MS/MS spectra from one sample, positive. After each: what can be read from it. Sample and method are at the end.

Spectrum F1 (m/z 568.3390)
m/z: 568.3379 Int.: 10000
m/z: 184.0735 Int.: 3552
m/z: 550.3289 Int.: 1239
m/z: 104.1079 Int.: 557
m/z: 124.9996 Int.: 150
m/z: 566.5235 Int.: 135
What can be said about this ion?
lysophosphatidylcholine; LPC 22:6; C30H50NO7P; [M+H]+. Retention 1.3 min.
Peaks:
104.1079 = C5H14NO+
124.9996 = C2H6O4P+
184.0735 = C5H15NO4P+
550.3289 = C30H49NO6P+ loss of H2O
568.3379 = C30H51NO7P+ precursor

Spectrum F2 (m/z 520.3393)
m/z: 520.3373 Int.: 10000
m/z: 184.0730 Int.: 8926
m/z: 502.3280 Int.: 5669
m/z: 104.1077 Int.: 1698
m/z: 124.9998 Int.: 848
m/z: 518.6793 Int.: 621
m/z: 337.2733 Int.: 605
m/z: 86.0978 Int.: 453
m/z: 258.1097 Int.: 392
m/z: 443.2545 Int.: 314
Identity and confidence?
[M+H]+ of LPC 18:2, C26H50NO7P (rule-based lipid annotation). Retention 1.3 min.
Peaks:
104.1077 = C5H14NO+
124.9998 = C2H6O4P+
184.0730 = C5H15NO4P+
258.1097 = C8H21NO6P+
337.2733 = C21H37O3+
502.3280 = C26H49NO6P+ loss of H2O
520.3373 = C26H51NO7P+ precursor

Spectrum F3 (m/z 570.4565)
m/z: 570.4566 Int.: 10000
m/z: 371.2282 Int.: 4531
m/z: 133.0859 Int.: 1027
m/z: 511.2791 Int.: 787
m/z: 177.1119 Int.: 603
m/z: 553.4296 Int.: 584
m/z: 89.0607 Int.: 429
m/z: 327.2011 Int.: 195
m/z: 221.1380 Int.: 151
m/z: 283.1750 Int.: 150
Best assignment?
Ion C29H64NO9+, likely [M+NH4]+ of C29H60O9; structure open. Retention 1.9 min.
Peaks:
89.0607 = C4H9O2+
133.0859 = C6H13O3+
177.1119 = C8H17O4+
327.2011 = C14H31O8+
371.2282 = C16H35O9+
553.4296 = C29H61O9+ loss of NH3
570.4566 = C29H64NO9+ precursor
Structure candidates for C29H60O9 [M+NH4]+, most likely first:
CCCCCCCCCCCC(C)OCCOCCOCCOCCOCCOCCOCCOCCO (0.23)
CCCCCCCCCCCCCOCCOCCOCCOCCOCCOCCOCCOCCO (0.06)
CCCCCCC(CCCCCC)OCCOCCOCCOCCOCCOCCOCCOCCO (in silico) (0.03)
other (0.68)

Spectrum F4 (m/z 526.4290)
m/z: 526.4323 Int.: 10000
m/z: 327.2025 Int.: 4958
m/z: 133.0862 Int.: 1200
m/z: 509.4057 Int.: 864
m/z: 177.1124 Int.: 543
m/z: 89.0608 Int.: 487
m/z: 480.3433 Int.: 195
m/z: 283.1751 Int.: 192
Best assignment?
Ion C27H60NO8+, likely [M+NH4]+ of C27H56O8; structure open. Retention 2.0 min.
Peaks:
327.2025 = C14H31O8+
509.4057 = C27H57O8+ loss of NH3
526.4323 = C27H60NO8+ precursor

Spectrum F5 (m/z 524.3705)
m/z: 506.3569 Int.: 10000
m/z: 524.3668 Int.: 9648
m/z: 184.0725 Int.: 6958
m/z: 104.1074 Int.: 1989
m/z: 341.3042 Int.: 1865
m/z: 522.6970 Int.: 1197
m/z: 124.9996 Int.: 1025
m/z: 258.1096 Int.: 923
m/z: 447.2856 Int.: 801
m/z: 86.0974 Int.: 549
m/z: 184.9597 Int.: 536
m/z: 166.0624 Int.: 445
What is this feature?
lysophosphatidylcholine; LPC 18:0; C26H54NO7P; [M+H]+. Retention 2.4 min.
Peaks:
86.0974 = C5H12N+
104.1074 = C5H14NO+
124.9996 = C2H6O4P+
166.0624 = C5H13NO3P+
184.0725 = C5H15NO4P+
258.1096 = C8H21NO6P+
341.3042 = C21H41O3+
447.2856 = C23H44O6P+ loss of C3H11NO
524.3668 = C26H55NO7P+ precursor

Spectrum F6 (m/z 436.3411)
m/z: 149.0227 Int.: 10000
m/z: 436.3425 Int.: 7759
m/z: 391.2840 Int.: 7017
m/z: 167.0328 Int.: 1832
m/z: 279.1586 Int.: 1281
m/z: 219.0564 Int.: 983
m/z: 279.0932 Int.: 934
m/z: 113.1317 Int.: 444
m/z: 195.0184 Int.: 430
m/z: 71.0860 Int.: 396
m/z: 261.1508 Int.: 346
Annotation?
Ion C26H46NO4+, likely [M+NH4]+ of C26H42O4; structure open. Class: Benzene and substituted derivatives. Retention 2.9 min.
Peaks:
113.1317 = C8H17+
149.0227 = C8H5O3+
279.1586 = C16H23O4+
391.2840 = C24H39O4+ loss of C2H7N
436.3425 = C26H46NO4+ precursor

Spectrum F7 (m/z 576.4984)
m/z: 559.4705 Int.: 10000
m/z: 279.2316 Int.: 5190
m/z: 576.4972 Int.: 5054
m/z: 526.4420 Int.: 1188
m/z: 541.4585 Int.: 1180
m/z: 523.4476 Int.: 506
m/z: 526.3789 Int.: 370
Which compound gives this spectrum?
Ion C36H66NO4+, likely [M+NH4]+ of C36H62O4; structure open. Retention 4.0 min.
Peaks:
279.2316 = C18H31O2+
541.4585 = C36H61O3+ loss of H2O + NH3
559.4705 = C36H63O4+ loss of NH3
576.4972 = C36H66NO4+ precursor

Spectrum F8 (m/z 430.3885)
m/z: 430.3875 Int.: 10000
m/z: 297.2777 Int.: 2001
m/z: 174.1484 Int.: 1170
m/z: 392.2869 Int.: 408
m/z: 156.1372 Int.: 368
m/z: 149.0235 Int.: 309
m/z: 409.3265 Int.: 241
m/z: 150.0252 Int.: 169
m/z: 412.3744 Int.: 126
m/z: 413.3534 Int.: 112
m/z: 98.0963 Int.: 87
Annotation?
Ion C25H52NO4+, likely [M+H]+ of C25H51NO4; structure open. Retention 4.1 min.
Peaks:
98.0963 = C6H12N+
174.1484 = C9H20NO2+
297.2777 = C19H37O2+
430.3875 = C25H52NO4+ precursor
Structure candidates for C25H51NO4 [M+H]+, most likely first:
CCCCCCCCCCCCCCCC(=O)OC(C)CN(CC(C)O)CC(C)O (in silico) (0.17)
other (0.83)

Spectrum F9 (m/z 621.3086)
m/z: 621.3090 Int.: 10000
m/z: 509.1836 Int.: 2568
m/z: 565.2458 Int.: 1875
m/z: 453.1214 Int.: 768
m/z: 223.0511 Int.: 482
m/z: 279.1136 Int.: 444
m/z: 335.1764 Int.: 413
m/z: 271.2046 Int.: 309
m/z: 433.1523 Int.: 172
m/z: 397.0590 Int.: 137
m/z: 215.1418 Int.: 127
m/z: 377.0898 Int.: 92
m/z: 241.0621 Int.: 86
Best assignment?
Ion C33H51O7P2+, likely [M+H]+ of C33H50O7P2; structure open. Retention 4.9 min.
Peaks:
215.1418 = C15H19O+
223.0511 = C11H12O3P+
271.2046 = C19H27O+
397.0590 = C17H19O7P2+
433.1523 = C19H31O7P2+
453.1214 = C21H27O7P2+
509.1836 = C25H35O7P2+
565.2458 = C29H43O7P2+ loss of C4H8
621.3090 = C33H51O7P2+ precursor
Structure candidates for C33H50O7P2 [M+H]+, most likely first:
CC(C)(C)c1ccc(OP2OCC3(CO2)COP(=O)(Oc2ccc(C(C)(C)C)cc2C(C)(C)C)OC3)c(C(C)(C)C)c1 (0.30)
CC(C)(C)c1ccc(OP2(=O)OCC3(CO2)COP(=O)(c2ccc(C(C)(C)C)cc2C(C)(C)C)OC3)c(C(C)(C)C)c1 (in silico) (0.04)
other (0.66)

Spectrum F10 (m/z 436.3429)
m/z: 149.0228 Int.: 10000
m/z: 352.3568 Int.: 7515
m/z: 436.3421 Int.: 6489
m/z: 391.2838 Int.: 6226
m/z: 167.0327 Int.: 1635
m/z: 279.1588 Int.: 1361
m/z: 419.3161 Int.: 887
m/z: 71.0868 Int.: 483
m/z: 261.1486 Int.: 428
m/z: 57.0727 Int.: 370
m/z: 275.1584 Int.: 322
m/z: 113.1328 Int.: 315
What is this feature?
The ion is C26H46NO4+. Retention 5.0 min.
Peaks:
149.0228 = C8H5O3+
279.1588 = C16H23O4+
352.3568 = C23H46NO+ loss of C3O3
391.2838 = C24H39O4+ loss of C2H7N
419.3161 = C26H43O4+ loss of NH3
436.3421 = C26H46NO4+ precursor

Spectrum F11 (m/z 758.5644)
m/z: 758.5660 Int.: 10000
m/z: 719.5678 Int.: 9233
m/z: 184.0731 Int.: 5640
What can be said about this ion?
[M+H]+ of PC 34:2, C42H80NO8P (rule-based lipid annotation). Retention 5.6 min.
Peaks:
184.0731 = C5H15NO4P+
758.5660 = C42H81NO8P+ precursor

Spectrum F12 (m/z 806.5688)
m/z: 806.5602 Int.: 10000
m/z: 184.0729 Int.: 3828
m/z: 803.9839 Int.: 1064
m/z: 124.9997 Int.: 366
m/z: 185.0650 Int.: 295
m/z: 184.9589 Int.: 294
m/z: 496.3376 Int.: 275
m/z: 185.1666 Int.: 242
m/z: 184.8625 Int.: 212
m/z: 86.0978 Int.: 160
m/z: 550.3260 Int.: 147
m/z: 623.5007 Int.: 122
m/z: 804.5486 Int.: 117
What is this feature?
phosphatidylcholine; PC 38:6; C46H80NO8P; [M+H]+. Retention 6.2 min.
Peaks:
124.9997 = C2H6O4P+
184.0729 = C5H15NO4P+
496.3376 = C24H51NO7P+
806.5602 = C46H81NO8P+ precursor

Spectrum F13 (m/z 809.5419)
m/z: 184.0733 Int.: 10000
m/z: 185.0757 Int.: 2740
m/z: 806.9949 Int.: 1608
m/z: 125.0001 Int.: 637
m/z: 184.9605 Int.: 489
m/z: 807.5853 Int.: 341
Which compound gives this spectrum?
No confident match or formula. Retention 6.6 min.

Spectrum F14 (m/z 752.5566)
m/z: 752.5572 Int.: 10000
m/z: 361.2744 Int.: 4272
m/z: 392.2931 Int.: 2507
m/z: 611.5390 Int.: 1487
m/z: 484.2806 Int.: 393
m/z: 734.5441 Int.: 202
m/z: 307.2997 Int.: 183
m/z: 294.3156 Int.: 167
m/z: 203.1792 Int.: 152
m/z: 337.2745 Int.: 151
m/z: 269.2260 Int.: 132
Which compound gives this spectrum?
The ion is C43H79NO7P+. Class: Glycerophospholipids. Retention 7.3 min.
Peaks:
307.2997 = C21H39O+
361.2744 = C23H37O3+
484.2806 = C25H43NO6P+
611.5390 = C41H71O3+
734.5441 = C43H77NO6P+ loss of H2O
752.5572 = C43H79NO7P+ precursor

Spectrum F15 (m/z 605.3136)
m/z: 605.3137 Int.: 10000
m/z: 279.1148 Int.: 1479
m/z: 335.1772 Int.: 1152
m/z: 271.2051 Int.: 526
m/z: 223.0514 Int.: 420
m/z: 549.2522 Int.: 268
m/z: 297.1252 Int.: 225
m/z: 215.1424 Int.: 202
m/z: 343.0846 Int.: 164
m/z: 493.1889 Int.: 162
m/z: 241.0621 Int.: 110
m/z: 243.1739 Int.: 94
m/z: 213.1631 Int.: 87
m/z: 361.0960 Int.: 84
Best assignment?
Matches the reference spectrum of Bis (2,4-di-tert-butylphenyl) pentaerythritol diphosphite. Formula C33H50O6P2, ion [M+H]+, structure CC(C)(C)c1ccc(OP2OCC3(CO2)COP(Oc2ccc(C(C)(C)C)cc2C(C)(C)C)OC3)c(C(C)(C)C)c1. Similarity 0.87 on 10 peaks. Retention 7.5 min.
Peaks:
213.1631 = C16H21+
215.1424 = C15H19O+
223.0514 = C11H12O3P+
243.1739 = C17H23O+
271.2051 = C19H27O+
279.1148 = C15H20O3P+
335.1772 = C19H28O3P+
605.3137 = C33H51O6P2+ precursor

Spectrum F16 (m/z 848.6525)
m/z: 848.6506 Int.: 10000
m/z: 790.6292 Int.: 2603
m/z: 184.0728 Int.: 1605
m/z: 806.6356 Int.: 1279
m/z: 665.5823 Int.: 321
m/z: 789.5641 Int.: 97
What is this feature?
Level 3: PC O-42:6 | C50H90NO7P | [M+H]+. Retention 7.9 min.
Peaks:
184.0728 = C5H15NO4P+
848.6506 = C50H91NO7P+ precursor

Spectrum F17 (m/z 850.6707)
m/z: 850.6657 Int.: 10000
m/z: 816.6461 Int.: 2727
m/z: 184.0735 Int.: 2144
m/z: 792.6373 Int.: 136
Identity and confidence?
Lipid: PC O-42:5 (C50H92NO7P, [M+H]+). Retention 8.0 min.
Peaks:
184.0735 = C5H15NO4P+
850.6657 = C50H93NO7P+ precursor

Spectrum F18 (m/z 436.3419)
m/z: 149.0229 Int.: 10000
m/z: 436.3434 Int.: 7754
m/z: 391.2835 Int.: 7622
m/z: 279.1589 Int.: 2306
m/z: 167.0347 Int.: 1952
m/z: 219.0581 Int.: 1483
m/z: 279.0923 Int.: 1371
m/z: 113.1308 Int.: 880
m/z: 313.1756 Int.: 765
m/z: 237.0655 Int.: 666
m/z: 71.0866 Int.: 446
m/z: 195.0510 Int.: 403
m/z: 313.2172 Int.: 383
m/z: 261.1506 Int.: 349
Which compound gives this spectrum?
Ion C26H46NO4+, likely [M+NH4]+ of C26H42O4; structure open. Retention 8.2 min.
Peaks:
149.0229 = C8H5O3+
167.0347 = C8H7O4+
279.1589 = C16H23O4+
391.2835 = C24H39O4+ loss of C2H7N
436.3434 = C26H46NO4+ precursor

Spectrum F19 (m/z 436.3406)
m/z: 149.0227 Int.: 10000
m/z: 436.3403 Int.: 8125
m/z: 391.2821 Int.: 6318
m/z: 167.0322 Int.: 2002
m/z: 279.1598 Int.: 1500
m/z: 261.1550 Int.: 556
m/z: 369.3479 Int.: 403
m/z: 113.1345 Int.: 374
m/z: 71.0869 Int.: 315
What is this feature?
Ion C26H46NO4+, likely [M+NH4]+ of C26H42O4; structure open. Class: Benzene and substituted derivatives. Retention 8.4 min.
Peaks:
149.0227 = C8H5O3+
279.1598 = C16H23O4+
391.2821 = C24H39O4+ loss of C2H7N
436.3403 = C26H46NO4+ precursor

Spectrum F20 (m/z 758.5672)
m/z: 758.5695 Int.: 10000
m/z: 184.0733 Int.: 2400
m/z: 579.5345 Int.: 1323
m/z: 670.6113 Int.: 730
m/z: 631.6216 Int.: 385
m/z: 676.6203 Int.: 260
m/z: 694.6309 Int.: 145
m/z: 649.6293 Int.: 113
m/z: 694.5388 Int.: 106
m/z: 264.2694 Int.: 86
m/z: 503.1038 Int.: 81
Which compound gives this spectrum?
Fragments are those of a phosphatidylcholine. Mass fits PC 34:2, C42H80NO8P, as [M+H]+. Retention 8.5 min.
Peaks:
184.0733 = C5H15NO4P+
579.5345 = C37H71O4+
694.5388 = C37H77NO8P+ loss of C5H4
758.5695 = C42H81NO8P+ precursor

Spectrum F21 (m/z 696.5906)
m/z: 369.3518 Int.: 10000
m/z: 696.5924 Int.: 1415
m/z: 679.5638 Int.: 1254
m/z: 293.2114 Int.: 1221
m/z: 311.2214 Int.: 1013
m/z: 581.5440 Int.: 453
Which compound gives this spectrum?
Ion C45H78NO4+, likely [M+NH4]+ of C45H74O4; structure open. Retention 8.9 min.
Peaks:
293.2114 = C18H29O3+
311.2214 = C18H31O4+
369.3518 = C27H45+
679.5638 = C45H75O4+ loss of NH3
696.5924 = C45H78NO4+ precursor

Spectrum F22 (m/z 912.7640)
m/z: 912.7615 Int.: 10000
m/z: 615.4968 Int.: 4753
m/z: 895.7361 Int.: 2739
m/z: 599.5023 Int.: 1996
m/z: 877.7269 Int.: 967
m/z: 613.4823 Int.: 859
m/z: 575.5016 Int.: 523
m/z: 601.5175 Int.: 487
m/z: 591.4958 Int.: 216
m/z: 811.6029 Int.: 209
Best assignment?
The ion is C57H102NO7+. Class: Glycerolipids. Retention 9.2 min.
Peaks:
575.5016 = C37H67O4+
591.4958 = C37H67O5+
599.5023 = C39H67O4+
601.5175 = C39H69O4+
613.4823 = C39H65O5+
615.4968 = C39H67O5+
877.7269 = C57H97O6+ loss of H2O + NH3
895.7361 = C57H99O7+ loss of NH3
912.7615 = C57H102NO7+ precursor

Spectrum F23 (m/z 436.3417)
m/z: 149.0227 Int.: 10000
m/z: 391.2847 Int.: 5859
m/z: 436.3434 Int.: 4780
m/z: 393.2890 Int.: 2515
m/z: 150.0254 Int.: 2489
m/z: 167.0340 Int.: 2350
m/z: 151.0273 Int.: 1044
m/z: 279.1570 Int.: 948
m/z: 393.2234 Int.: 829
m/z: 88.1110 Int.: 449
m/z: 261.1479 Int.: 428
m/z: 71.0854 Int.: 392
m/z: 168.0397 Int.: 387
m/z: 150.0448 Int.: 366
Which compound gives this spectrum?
The ion is C26H46NO4+. Retention 9.6 min.
Peaks:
149.0227 = C8H5O3+
167.0340 = C8H7O4+
391.2847 = C24H39O4+ loss of C2H7N
393.2890 = C23H39NO4+•
436.3434 = C26H46NO4+ precursor

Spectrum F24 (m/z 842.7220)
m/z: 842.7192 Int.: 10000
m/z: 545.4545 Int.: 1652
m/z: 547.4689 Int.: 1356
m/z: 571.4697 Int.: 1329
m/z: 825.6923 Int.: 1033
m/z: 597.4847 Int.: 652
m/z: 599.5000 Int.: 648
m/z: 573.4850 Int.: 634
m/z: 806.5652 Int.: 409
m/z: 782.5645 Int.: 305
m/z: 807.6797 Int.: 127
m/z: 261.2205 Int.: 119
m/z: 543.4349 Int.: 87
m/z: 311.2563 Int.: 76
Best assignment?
triacylglycerol; TG 50:5; C53H92O6; [M+NH4]+. Retention 9.8 min.
Peaks:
261.2205 = C18H29O+
311.2563 = C19H35O3+
545.4545 = C35H61O4+
571.4697 = C37H63O4+
573.4850 = C37H65O4+
597.4847 = C39H65O4+
599.5000 = C39H67O4+
825.6923 = C53H93O6+ loss of NH3
842.7192 = C53H96NO6+ precursor

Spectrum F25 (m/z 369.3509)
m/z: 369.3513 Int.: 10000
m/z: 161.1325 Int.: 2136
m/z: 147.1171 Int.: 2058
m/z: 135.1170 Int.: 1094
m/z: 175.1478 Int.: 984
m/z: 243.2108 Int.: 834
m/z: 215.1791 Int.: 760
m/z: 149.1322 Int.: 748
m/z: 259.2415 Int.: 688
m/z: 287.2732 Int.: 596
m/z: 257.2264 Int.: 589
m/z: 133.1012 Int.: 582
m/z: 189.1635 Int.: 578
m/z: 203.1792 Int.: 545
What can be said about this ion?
The ion is C27H45+. Class: Steroids and steroid derivatives. Retention 10.6 min.
Peaks:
133.1012 = C10H13+
135.1170 = C10H15+
147.1171 = C11H15+
149.1322 = C11H17+
161.1325 = C12H17+
175.1478 = C13H19+
189.1635 = C14H21+
203.1792 = C15H23+
215.1791 = C16H23+
243.2108 = C18H27+
257.2264 = C19H29+
259.2415 = C19H31+
287.2732 = C21H35+ loss of C6H10
369.3513 = C27H45+ precursor

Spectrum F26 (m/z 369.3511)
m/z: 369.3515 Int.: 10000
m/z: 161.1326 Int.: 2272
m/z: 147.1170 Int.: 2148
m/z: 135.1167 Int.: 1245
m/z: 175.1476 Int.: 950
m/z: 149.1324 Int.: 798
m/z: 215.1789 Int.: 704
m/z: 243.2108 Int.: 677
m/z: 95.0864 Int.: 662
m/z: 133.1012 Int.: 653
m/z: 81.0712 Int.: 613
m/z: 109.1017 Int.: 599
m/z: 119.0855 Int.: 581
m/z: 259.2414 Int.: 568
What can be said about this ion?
The ion is C27H45+. Retention 11.0 min.
Peaks:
95.0864 = C7H11+
109.1017 = C8H13+
119.0855 = C9H11+
133.1012 = C10H13+
135.1167 = C10H15+
147.1170 = C11H15+
149.1324 = C11H17+
161.1326 = C12H17+
175.1476 = C13H19+
215.1789 = C16H23+
243.2108 = C18H27+
259.2414 = C19H31+
369.3515 = C27H45+ precursor

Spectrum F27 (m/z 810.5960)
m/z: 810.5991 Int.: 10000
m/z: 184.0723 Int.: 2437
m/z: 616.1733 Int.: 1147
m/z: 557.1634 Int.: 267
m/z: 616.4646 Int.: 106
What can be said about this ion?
Level 3: PC 38:4 | C46H84NO8P | [M+H]+. Retention 11.4 min.
Peaks:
184.0723 = C5H15NO4P+
810.5991 = C46H85NO8P+ precursor

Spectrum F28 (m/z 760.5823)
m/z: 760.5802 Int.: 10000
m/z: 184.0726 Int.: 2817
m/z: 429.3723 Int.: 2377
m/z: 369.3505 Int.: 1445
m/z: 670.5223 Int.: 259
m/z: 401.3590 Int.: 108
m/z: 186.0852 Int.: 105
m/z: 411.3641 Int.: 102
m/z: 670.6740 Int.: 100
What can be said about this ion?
PC 34:1, C42H82NO8P, [M+H]+; phosphatidylcholine by its class-specific fragments. Retention 11.4 min.
Peaks:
184.0726 = C5H15NO4P+
369.3505 = C27H45+
760.5802 = C42H83NO8P+ precursor

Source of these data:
Organism or sample type: Mus musculus
Preparation in this study: Plasma from 10-month-old offspring analysed by untargeted QTOF LC-MS; pooled plasma, experiment pool and lipid standard runs included.
Treatment: maternal control diet, no BPA
Time: 10 months
Material: plasma
Study: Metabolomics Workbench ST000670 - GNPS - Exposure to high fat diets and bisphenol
Tags: Metabolomics Workbench, ST000670, MS analysis
